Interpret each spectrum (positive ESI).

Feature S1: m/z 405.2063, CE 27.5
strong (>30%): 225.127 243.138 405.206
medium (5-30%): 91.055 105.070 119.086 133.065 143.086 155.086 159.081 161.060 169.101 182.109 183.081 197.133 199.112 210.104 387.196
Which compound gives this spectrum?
Composition C26H29O4+; not identified further. Estimated probability 0.99.
Annotated peaks: 91.055 C7H7+; 105.070 C8H9+; 119.086 C9H11+; 133.065 C9H9O+; 143.086 C11H11+; 155.086 C12H11+; 159.081 C11H11O+; 161.060 C10H9O2+; 169.101 C13H13+; 183.081 C13H11O+; 197.133 C15H17+; 199.112 C14H15O+; 225.127 C16H17O+; 243.138 C16H19O2+; 387.196 C26H27O3+ (H2O lost); 405.206 C26H29O4+ precursor

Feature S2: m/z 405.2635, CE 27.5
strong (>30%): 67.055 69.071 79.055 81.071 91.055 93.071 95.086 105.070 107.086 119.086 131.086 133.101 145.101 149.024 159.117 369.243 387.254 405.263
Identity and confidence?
Composition C24H37O5+; not identified further. Estimated probability 0.99.
Annotated peaks: 67.055 C5H7+; 69.071 C5H9+; 79.055 C6H7+; 81.071 C6H9+; 91.055 C7H7+; 93.071 C7H9+; 95.086 C7H11+; 105.070 C8H9+; 107.086 C8H11+; 119.086 C9H11+; 131.086 C10H11+; 133.101 C10H13+; 145.101 C11H13+; 149.024 C8H5O3+; 159.117 C12H15+; 369.243 C24H33O3+ (2 H2O lost); 387.254 C24H35O4+ (H2O lost); 405.263 C24H37O5+ precursor

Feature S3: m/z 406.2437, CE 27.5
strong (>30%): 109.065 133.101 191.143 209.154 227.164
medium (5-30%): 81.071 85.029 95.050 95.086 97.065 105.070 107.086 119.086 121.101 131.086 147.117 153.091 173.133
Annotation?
C19H36NO8+; most likely C19H32O8 as [M+NH4]+. No structure assigned. Estimated probability 0.96.
Annotated peaks: 81.071 C6H9+; 85.029 C4H5O2+; 95.050 C6H7O+; 95.086 C7H11+; 97.065 C6H9O+; 105.070 C8H9+; 107.086 C8H11+; 109.065 C7H9O+; 119.086 C9H11+; 121.101 C9H13+; 131.086 C10H11+; 133.101 C10H13+; 147.117 C11H15+; 153.091 C9H13O2+; 173.133 C13H17+; 191.143 C13H19O+; 209.154 C13H21O2+; 227.164 C13H23O3+

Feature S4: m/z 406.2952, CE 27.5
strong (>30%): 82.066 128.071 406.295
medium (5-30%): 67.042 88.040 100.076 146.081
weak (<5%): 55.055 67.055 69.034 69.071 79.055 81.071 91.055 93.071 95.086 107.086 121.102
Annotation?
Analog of FA 18:3 amide of aminoadipate; mass difference -15.9949, -O. Likely C24H39NO4, observed as [M+H]+. The scaffold is a hypothesis.
Annotated peaks: 79.055 C6H7+; 81.071 C6H9+; 82.066 C5H8N+; 91.055 C7H7+; 93.071 C7H9+; 95.086 C7H11+; 100.076 C5H10NO+; 107.086 C8H11+; 121.102 C9H13+; 128.071 C6H10NO2+; 146.081 C6H12NO3+; 406.295 C24H40NO4+ precursor

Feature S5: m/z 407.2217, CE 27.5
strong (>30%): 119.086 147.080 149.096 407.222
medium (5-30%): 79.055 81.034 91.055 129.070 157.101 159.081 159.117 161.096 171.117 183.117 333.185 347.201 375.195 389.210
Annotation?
Tentative composition C26H31O4+. Estimated probability 0.77.
Annotated peaks: 79.055 C6H7+; 81.034 C5H5O+; 91.055 C7H7+; 119.086 C9H11+; 129.070 C10H9+; 147.080 C10H11O+; 149.096 C10H13O+; 157.101 C12H13+; 159.081 C11H11O+; 159.117 C12H15+; 161.096 C11H13O+; 171.117 C13H15+; 183.117 C14H15+; 347.201 C24H27O2+ (C2H4O2 lost); 375.195 C25H27O3+ (CH4O lost); 407.222 C26H31O4+ precursor

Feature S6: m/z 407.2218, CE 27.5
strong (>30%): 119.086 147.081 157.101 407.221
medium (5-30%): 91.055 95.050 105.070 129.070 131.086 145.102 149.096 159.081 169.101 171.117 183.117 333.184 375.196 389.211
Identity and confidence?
Tentative composition C26H31O4+. Estimated probability 0.77.
Annotated peaks: 91.055 C7H7+; 95.050 C6H7O+; 105.070 C8H9+; 119.086 C9H11+; 129.070 C10H9+; 131.086 C10H11+; 145.102 C11H13+; 147.081 C10H11O+; 149.096 C10H13O+; 157.101 C12H13+; 159.081 C11H11O+; 169.101 C13H13+; 171.117 C13H15+; 183.117 C14H15+; 375.196 C25H27O3+ (CH4O lost); 407.221 C26H31O4+ precursor

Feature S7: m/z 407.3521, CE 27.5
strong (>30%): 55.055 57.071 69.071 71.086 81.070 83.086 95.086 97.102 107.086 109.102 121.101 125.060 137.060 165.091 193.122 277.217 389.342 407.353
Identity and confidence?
Composition C26H47O3+; not identified further. Estimated probability 1.00.
Annotated peaks: 55.055 C4H7+; 57.071 C4H9+; 69.071 C5H9+; 71.086 C5H11+; 81.070 C6H9+; 83.086 C6H11+; 95.086 C7H11+; 97.102 C7H13+; 107.086 C8H11+; 109.102 C8H13+; 121.101 C9H13+; 125.060 C7H9O2+; 137.060 C8H9O2+; 165.091 C10H13O2+; 193.122 C12H17O2+; 277.217 C18H29O2+; 389.342 C26H45O2+ (H2O lost); 407.353 C26H47O3+ precursor

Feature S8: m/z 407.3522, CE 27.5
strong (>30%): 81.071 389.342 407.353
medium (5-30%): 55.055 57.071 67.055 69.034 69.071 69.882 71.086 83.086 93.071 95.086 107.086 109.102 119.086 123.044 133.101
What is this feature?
Composition C26H47O3+; not identified further. Estimated probability 0.99.
Annotated peaks: 55.055 C4H7+; 57.071 C4H9+; 67.055 C5H7+; 69.034 C4H5O+; 69.071 C5H9+; 71.086 C5H11+; 81.071 C6H9+; 83.086 C6H11+; 93.071 C7H9+; 95.086 C7H11+; 107.086 C8H11+; 109.102 C8H13+; 119.086 C9H11+; 123.044 C7H7O2+; 133.101 C10H13+; 389.342 C26H45O2+ (H2O lost); 407.353 C26H47O3+ precursor

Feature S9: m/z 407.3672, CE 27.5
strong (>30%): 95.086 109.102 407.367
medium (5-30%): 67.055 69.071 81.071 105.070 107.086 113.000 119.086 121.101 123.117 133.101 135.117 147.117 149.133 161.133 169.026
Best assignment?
Composition C30H47+; not identified further. Estimated probability 0.97.
Annotated peaks: 67.055 C5H7+; 69.071 C5H9+; 81.071 C6H9+; 95.086 C7H11+; 105.070 C8H9+; 107.086 C8H11+; 109.102 C8H13+; 119.086 C9H11+; 121.101 C9H13+; 123.117 C9H15+; 133.101 C10H13+; 135.117 C10H15+; 147.117 C11H15+; 149.133 C11H17+; 161.133 C12H17+; 407.367 C30H47+ precursor

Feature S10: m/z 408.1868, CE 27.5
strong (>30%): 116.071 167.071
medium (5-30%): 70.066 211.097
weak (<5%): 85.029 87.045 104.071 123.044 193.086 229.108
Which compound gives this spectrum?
Composition C17H30NO10+; not identified further. Estimated probability 0.97.
Annotated peaks: 85.029 C4H5O2+; 167.071 C9H11O3+; 193.086 C11H13O3+; 211.097 C11H15O4+

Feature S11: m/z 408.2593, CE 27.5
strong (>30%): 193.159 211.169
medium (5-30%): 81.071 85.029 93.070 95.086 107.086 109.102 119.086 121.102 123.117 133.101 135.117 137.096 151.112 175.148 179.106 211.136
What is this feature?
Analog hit: a known compound | CC(=O)CCC1=C(C)C(OC2OC(CO)C(O)C(O)C2O)C(O)CC1(C)C | [M+NH4]+ | delta +2.0157 | +H2. Likely C19H34O8, observed as [M+NH4]+. Treat the relationship as a lead only.
Annotated peaks: 81.071 C6H9+; 85.029 C4H5O2+; 93.070 C7H9+; 95.086 C7H11+; 107.086 C8H11+; 109.102 C8H13+; 119.086 C9H11+; 121.102 C9H13+; 123.117 C9H15+; 133.101 C10H13+; 135.117 C10H15+; 137.096 C9H13O+; 151.112 C10H15O+; 175.148 C13H19+; 193.159 C13H21O+; 211.169 C13H23O2+

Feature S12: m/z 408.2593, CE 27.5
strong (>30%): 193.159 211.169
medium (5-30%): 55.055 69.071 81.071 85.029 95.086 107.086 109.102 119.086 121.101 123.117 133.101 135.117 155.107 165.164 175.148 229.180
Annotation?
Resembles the [M+NH4]+ spectrum of a known compound (CC(=O)CCC1=C(C)C(OC2OC(CO)C(O)C(O)C2O)C(O)CC1(C)C, m/z 406.2435); the precursor differs by +H2. Likely C19H34O8, observed as [M+NH4]+. The link is tentative.
Annotated peaks: 55.055 C4H7+; 69.071 C5H9+; 81.071 C6H9+; 85.029 C4H5O2+; 95.086 C7H11+; 107.086 C8H11+; 109.102 C8H13+; 119.086 C9H11+; 121.101 C9H13+; 123.117 C9H15+; 133.101 C10H13+; 135.117 C10H15+; 165.164 C12H21+; 175.148 C13H19+; 193.159 C13H21O+; 211.169 C13H23O2+; 229.180 C13H25O3+

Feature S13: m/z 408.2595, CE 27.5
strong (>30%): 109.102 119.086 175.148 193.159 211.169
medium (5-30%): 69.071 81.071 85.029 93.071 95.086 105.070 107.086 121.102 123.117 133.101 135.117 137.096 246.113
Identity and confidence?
C19H38NO8+; most likely C19H34O8 as [M+NH4]+. No structure assigned. Estimated probability 0.97.
Annotated peaks: 69.071 C5H9+; 81.071 C6H9+; 85.029 C4H5O2+; 93.071 C7H9+; 95.086 C7H11+; 105.070 C8H9+; 107.086 C8H11+; 109.102 C8H13+; 119.086 C9H11+; 121.102 C9H13+; 123.117 C9H15+; 133.101 C10H13+; 135.117 C10H15+; 137.096 C9H13O+; 175.148 C13H19+; 193.159 C13H21O+; 211.169 C13H23O2+

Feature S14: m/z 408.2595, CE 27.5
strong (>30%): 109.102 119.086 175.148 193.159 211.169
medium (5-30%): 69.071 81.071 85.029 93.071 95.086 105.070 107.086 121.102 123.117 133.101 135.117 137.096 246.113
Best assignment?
C19H38NO8+; most likely C19H34O8 as [M+NH4]+. No structure assigned. Estimated probability 0.97.
Annotated peaks: 69.071 C5H9+; 81.071 C6H9+; 85.029 C4H5O2+; 93.071 C7H9+; 95.086 C7H11+; 105.070 C8H9+; 107.086 C8H11+; 109.102 C8H13+; 119.086 C9H11+; 121.102 C9H13+; 123.117 C9H15+; 133.101 C10H13+; 135.117 C10H15+; 137.096 C9H13O+; 175.148 C13H19+; 193.159 C13H21O+; 211.169 C13H23O2+

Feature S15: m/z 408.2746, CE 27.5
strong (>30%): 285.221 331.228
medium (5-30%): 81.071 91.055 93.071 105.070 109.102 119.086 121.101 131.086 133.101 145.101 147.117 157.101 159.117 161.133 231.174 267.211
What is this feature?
C23H38NO5+; most likely C23H34O5 as [M+NH4]+. No structure assigned. Estimated probability 0.72.
Annotated peaks: 81.071 C6H9+; 91.055 C7H7+; 93.071 C7H9+; 105.070 C8H9+; 109.102 C8H13+; 119.086 C9H11+; 121.101 C9H13+; 131.086 C10H11+; 133.101 C10H13+; 145.101 C11H13+; 147.117 C11H15+; 157.101 C12H13+; 159.117 C12H15+; 161.133 C12H17+; 231.174 C16H23O+; 267.211 C20H27+; 285.221 C20H29O+; 331.228 C21H31O3+ (C2H7NO2 lost)

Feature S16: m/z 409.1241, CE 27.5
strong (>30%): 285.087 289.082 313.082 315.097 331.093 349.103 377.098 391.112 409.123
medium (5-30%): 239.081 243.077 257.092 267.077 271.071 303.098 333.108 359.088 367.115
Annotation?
C18H21N2O9+ fits the precursor and fragments; [M+H]+ of C18H20N2O9. Structure not assigned.
Annotated peaks: 239.081 C14H11N2O2+; 243.077 C13H11N2O3+; 257.092 C14H13N2O3+; 267.077 C15H11N2O3+; 271.071 C14H11N2O4+; 285.087 C15H13N2O4+; 289.082 C14H13N2O5+; 303.098 C15H15N2O5+; 313.082 C16H13N2O5+ (C2H8O4 lost); 315.097 C16H15N2O5+ (C2H6O4 lost); 331.093 C16H15N2O6+ (C2H6O3 lost); 333.108 C16H17N2O6+ (C2H4O3 lost); 349.103 C16H17N2O7+ (C2H4O2 lost); 359.088 C17H15N2O7+ (CH6O2 lost); 367.115 C16H19N2O8+ (C2H2O lost); 377.098 C17H17N2O8+ (CH4O lost); 409.123 C18H21N2O9+ precursor

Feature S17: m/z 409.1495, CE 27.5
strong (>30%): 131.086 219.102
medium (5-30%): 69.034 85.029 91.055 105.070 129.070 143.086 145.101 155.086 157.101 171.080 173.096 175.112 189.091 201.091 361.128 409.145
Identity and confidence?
Composition C20H25O9+; not identified further. Estimated probability 0.98.
Annotated peaks: 69.034 C4H5O+; 85.029 C4H5O2+; 91.055 C7H7+; 105.070 C8H9+; 129.070 C10H9+; 131.086 C10H11+; 143.086 C11H11+; 145.101 C11H13+; 155.086 C12H11+; 157.101 C12H13+; 171.080 C12H11O+; 173.096 C12H13O+; 175.112 C12H15O+; 189.091 C12H13O2+; 201.091 C13H13O2+; 219.102 C13H15O3+; 361.128 C19H21O7+ (CH4O2 lost)

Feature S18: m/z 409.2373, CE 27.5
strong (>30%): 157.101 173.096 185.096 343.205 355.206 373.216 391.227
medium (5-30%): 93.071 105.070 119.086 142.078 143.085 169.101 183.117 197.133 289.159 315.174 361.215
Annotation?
No annotation.

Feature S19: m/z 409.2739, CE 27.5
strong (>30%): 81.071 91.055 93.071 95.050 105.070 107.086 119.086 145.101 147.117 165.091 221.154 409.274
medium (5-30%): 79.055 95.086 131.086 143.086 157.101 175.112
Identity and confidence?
Composition C27H37O3+; not identified further. Estimated probability 0.99.
Annotated peaks: 79.055 C6H7+; 81.071 C6H9+; 91.055 C7H7+; 93.071 C7H9+; 95.050 C6H7O+; 95.086 C7H11+; 105.070 C8H9+; 107.086 C8H11+; 119.086 C9H11+; 131.086 C10H11+; 143.086 C11H11+; 145.101 C11H13+; 147.117 C11H15+; 157.101 C12H13+; 165.091 C10H13O2+; 175.112 C12H15O+; 221.154 C14H21O2+; 409.274 C27H37O3+ precursor

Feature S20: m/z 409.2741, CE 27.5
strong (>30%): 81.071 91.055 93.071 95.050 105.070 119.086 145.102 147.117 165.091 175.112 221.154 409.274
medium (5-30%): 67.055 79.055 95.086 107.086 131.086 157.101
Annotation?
Composition C27H37O3+; not identified further. Estimated probability 0.99.
Annotated peaks: 67.055 C5H7+; 79.055 C6H7+; 81.071 C6H9+; 91.055 C7H7+; 93.071 C7H9+; 95.050 C6H7O+; 95.086 C7H11+; 105.070 C8H9+; 107.086 C8H11+; 119.086 C9H11+; 131.086 C10H11+; 145.102 C11H13+; 147.117 C11H15+; 157.101 C12H13+; 165.091 C10H13O2+; 175.112 C12H15O+; 221.154 C14H21O2+; 409.274 C27H37O3+ precursor

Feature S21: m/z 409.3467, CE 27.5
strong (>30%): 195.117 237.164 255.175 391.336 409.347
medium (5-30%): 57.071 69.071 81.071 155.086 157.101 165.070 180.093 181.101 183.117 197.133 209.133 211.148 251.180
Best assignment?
Composition C29H45O+; not identified further. Class: Steroids and steroid derivatives. Estimated probability 0.99.
Annotated peaks: 57.071 C4H9+; 69.071 C5H9+; 81.071 C6H9+; 155.086 C12H11+; 157.101 C12H13+; 165.070 C13H9+; 180.093 C14H12+•; 181.101 C14H13+; 183.117 C14H15+; 195.117 C15H15+; 197.133 C15H17+; 209.133 C16H17+; 211.148 C16H19+; 237.164 C18H21+; 251.180 C19H23+; 255.175 C18H23O+; 391.336 C29H43+ (H2O lost); 409.347 C29H45O+ precursor

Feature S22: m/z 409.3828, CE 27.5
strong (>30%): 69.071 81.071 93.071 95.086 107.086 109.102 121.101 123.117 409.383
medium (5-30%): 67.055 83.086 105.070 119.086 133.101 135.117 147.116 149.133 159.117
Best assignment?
Composition C30H49+; not identified further. Estimated probability 1.00.
Annotated peaks: 67.055 C5H7+; 69.071 C5H9+; 81.071 C6H9+; 83.086 C6H11+; 93.071 C7H9+; 95.086 C7H11+; 105.070 C8H9+; 107.086 C8H11+; 109.102 C8H13+; 119.086 C9H11+; 121.101 C9H13+; 123.117 C9H15+; 133.101 C10H13+; 135.117 C10H15+; 147.116 C11H15+; 149.133 C11H17+; 159.117 C12H15+; 409.383 C30H49+ precursor

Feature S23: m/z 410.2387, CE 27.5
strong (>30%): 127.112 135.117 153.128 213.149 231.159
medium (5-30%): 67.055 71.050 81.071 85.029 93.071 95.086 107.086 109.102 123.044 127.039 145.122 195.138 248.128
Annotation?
Composition C18H36NO9+; not identified further. Class: Fatty Acyls. Estimated probability 1.00.
Annotated peaks: 67.055 C5H7+; 71.050 C4H7O+; 81.071 C6H9+; 85.029 C4H5O2+; 93.071 C7H9+; 95.086 C7H11+; 107.086 C8H11+; 109.102 C8H13+; 123.044 C7H7O2+; 127.039 C6H7O3+; 127.112 C8H15O+; 135.117 C10H15+; 145.122 C8H17O2+; 153.128 C10H17O+; 195.138 C12H19O2+; 213.149 C12H21O3+; 231.159 C12H23O4+

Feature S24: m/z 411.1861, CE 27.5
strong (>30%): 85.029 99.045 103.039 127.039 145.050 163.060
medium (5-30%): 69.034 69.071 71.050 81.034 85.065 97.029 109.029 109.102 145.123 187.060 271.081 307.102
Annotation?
C17H31O11+; most likely C17H30O11 as [M+H]+. No structure assigned. Estimated probability 0.94.
Ranked candidates for C17H30O11 [M+H]+: 0.13 CC(O)CC(C)OC1OC(COC(=O)CC(C)(O)CC(=O)O)C(O)C(O)C1O (in silico); 0.87 other
Annotated peaks: 69.034 C4H5O+; 69.071 C5H9+; 71.050 C4H7O+; 81.034 C5H5O+; 85.029 C4H5O2+; 85.065 C5H9O+; 97.029 C5H5O2+; 99.045 C5H7O2+; 103.039 C4H7O3+; 109.029 C6H5O2+; 109.102 C8H13+; 127.039 C6H7O3+; 145.050 C6H9O4+; 145.123 C8H17O2+; 163.060 C6H11O5+; 187.060 C8H11O5+

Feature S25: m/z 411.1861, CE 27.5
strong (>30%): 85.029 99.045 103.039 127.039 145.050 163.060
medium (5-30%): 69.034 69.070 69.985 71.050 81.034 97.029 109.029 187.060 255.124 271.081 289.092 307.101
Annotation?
C17H31O11+; most likely C17H30O11 as [M+H]+. No structure assigned. Estimated probability 0.95.
Ranked candidates for C17H30O11 [M+H]+: 0.13 CC(O)CC(C)OC1OC(COC(=O)CC(C)(O)CC(=O)O)C(O)C(O)C1O (in silico); 0.87 other
Annotated peaks: 69.034 C4H5O+; 69.070 C5H9+; 71.050 C4H7O+; 81.034 C5H5O+; 85.029 C4H5O2+; 97.029 C5H5O2+; 99.045 C5H7O2+; 103.039 C4H7O3+; 109.029 C6H5O2+; 127.039 C6H7O3+; 145.050 C6H9O4+; 163.060 C6H11O5+; 187.060 C8H11O5+

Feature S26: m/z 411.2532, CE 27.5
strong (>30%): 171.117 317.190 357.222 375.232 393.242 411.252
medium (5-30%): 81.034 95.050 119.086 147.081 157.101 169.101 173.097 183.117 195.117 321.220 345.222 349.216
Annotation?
Composition C26H35O4+; not identified further. Estimated probability 1.00.
Annotated peaks: 81.034 C5H5O+; 95.050 C6H7O+; 119.086 C9H11+; 147.081 C10H11O+; 157.101 C12H13+; 169.101 C13H13+; 171.117 C13H15+; 173.097 C12H13O+; 183.117 C14H15+; 195.117 C15H15+; 317.190 C23H25O+ (C3H10O3 lost); 345.222 C25H29O+ (CH6O3 lost); 349.216 C24H29O2+ (C2H6O2 lost); 357.222 C26H29O+ (3 H2O lost); 375.232 C26H31O2+ (2 H2O lost); 411.252 C26H35O4+ precursor

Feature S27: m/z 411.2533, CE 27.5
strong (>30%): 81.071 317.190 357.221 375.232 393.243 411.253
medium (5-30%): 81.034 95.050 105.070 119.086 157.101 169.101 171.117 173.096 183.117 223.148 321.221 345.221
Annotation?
Composition C26H35O4+; not identified further. Estimated probability 1.00.
Annotated peaks: 81.034 C5H5O+; 81.071 C6H9+; 95.050 C6H7O+; 105.070 C8H9+; 119.086 C9H11+; 157.101 C12H13+; 169.101 C13H13+; 171.117 C13H15+; 173.096 C12H13O+; 183.117 C14H15+; 223.148 C17H19+; 317.190 C23H25O+ (C3H10O3 lost); 321.221 C23H29O+ (C3H6O3 lost); 345.221 C25H29O+ (CH6O3 lost); 357.221 C26H29O+ (3 H2O lost); 375.232 C26H31O2+ (2 H2O lost); 393.243 C26H33O3+ (H2O lost); 411.253 C26H35O4+ precursor

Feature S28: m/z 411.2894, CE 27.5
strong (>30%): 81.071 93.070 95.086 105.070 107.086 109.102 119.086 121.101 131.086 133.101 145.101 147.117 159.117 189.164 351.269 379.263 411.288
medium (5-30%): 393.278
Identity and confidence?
No confident match or formula.

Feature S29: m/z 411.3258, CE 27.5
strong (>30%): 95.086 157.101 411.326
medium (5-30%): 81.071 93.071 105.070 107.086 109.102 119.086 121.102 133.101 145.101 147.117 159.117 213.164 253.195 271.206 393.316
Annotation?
Composition C28H43O2+; not identified further. Estimated probability 1.00.
Ranked candidates for C28H44O3 [M+H-H2O]+: 0.22 Ergosterol peroxide, CC(C)C(C)C=CC(C)C1CCC2C1(C)CCC1C23C=CC2(CC(O)CCC12C)OO3; 0.78 other
Annotated peaks: 81.071 C6H9+; 93.071 C7H9+; 95.086 C7H11+; 105.070 C8H9+; 107.086 C8H11+; 109.102 C8H13+; 119.086 C9H11+; 121.102 C9H13+; 133.101 C10H13+; 145.101 C11H13+; 147.117 C11H15+; 157.101 C12H13+; 159.117 C12H15+; 213.164 C16H21+; 253.195 C19H25+; 271.206 C19H27O+; 393.316 C28H41O+ (H2O lost); 411.326 C28H43O2+ precursor

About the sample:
Study organism: Melia azedarach
Acquired on: Q Exactive
Project: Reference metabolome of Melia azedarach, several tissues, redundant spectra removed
